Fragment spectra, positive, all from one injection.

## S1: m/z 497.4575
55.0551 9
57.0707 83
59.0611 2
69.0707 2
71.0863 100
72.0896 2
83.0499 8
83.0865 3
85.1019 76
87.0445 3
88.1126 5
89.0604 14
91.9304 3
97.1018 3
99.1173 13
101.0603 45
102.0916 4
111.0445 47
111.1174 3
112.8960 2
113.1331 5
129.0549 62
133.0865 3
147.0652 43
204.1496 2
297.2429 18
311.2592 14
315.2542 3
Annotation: Ion formula C31H61O4+; adduct and structure open. Estimated probability 0.99. Observed at 1.7 min.
Peak formulas, by exact mass: 311.2592: C19H35O3+; 297.2429: C18H33O3+; 147.0652: C6H11O4+; 129.0549: C6H9O3+; 113.1331: C8H17+; 111.0445: C6H7O2+; 101.0603: C5H9O2+; 99.1173: C7H15+; 85.1019: C6H13+; 83.0499: C5H7O+; 71.0863: C5H11+; 57.0707: C4H9+; 55.0551: C4H7+

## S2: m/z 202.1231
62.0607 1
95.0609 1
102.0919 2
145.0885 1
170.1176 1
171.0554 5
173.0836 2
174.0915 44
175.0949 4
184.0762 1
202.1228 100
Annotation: Tentative composition C13H16NO+. Estimated probability 0.58. Observed at 1.9 min.
Ranked candidates for C13H15NO [M+H]+: 6-ethoxy-2,4-dimethylquinoline, CCOc1ccc2nc(C)cc(C)c2c1: 37%; something else: 63%
Peak formulas, by exact mass: 202.1228: precursor; 174.0915: C11H12NO+ (loss of C2H4); 102.0919: C5H12NO+

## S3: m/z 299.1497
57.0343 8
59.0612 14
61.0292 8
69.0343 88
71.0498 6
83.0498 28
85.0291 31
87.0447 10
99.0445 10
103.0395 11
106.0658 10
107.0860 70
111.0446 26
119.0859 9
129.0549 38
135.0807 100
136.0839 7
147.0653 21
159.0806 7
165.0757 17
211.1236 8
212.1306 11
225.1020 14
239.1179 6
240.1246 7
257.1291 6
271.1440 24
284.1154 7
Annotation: Ion C15H23O6+, likely [M+H]+ of C15H22O6; structure open. Estimated probability 0.96. Observed at 1.9 min.
Ranked candidates for C15H22O6 [M+H]+: Cc1ccc(C2OCC(O)C(C(O)C(O)CO)O2)cc1C: 14%; Cc1ccc(C2OC(CO)C(O)C(C(O)CO)O2)cc1C: 11%; Cc1ccc(C2OCC(O)C(C(O)C(O)CO)O2)c(C)c1: 5%; something else: 70%
Peak formulas, by exact mass: 165.0757: C6H13O5+; 159.0806: C11H11O+; 147.0653: C6H11O4+; 135.0807: C9H11O+; 129.0549: C6H9O3+; 119.0859: C9H11+; 111.0446: C6H7O2+; 107.0860: C8H11+; 103.0395: C4H7O3+; 99.0445: C5H7O2+; 87.0447: C4H7O2+; 85.0291: C4H5O2+; 83.0498: C5H7O+; 71.0498: C4H7O+; 69.0343: C4H5O+; 61.0292: C2H5O2+; 57.0343: C3H5O+

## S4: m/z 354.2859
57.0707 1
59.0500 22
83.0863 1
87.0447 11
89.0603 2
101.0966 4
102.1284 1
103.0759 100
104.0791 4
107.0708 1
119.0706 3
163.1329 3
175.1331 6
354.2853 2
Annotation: Ion C17H40NO6+, likely [M+NH4]+ of C17H36O6; structure open. Likely class: Organooxygen compounds. Estimated probability 0.95. Observed at 1.8 min.
Ranked candidates for C17H36O6 [M+NH4]+: CCCCOCCOCCOCOCCOCCOCCCC: 42%; something else: 58%
Peak formulas, by exact mass: 354.2853: precursor; 175.1331: C9H19O3+; 103.0759: C5H11O2+; 87.0447: C4H7O2+; 59.0500: C3H7O+

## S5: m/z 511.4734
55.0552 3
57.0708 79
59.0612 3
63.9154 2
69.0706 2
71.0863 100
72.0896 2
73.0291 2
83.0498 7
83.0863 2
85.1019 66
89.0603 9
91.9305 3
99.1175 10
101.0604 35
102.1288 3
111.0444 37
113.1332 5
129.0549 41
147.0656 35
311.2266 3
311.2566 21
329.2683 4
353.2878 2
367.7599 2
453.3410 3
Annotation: Ion formula C32H63O4+; adduct and structure open. Likely class: Fatty Acyls. Estimated probability 0.99. Observed at 1.7 min.
Peak formulas, by exact mass: 329.2683: C19H37O4+; 147.0656: C6H11O4+; 129.0549: C6H9O3+; 113.1332: C8H17+; 111.0444: C6H7O2+; 101.0604: C5H9O2+; 99.1175: C7H15+; 85.1019: C6H13+; 83.0498: C5H7O+; 71.0863: C5H11+; 57.0708: C4H9+

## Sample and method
Sample origin: Homo sapiens
MS platform: Q-Exactive
Preparation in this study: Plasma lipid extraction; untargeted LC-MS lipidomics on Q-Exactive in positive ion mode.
Method: positive mode LC-MS, Q-Exactive
Material: plasma
Clinical group: early-stage lung cancer
Title: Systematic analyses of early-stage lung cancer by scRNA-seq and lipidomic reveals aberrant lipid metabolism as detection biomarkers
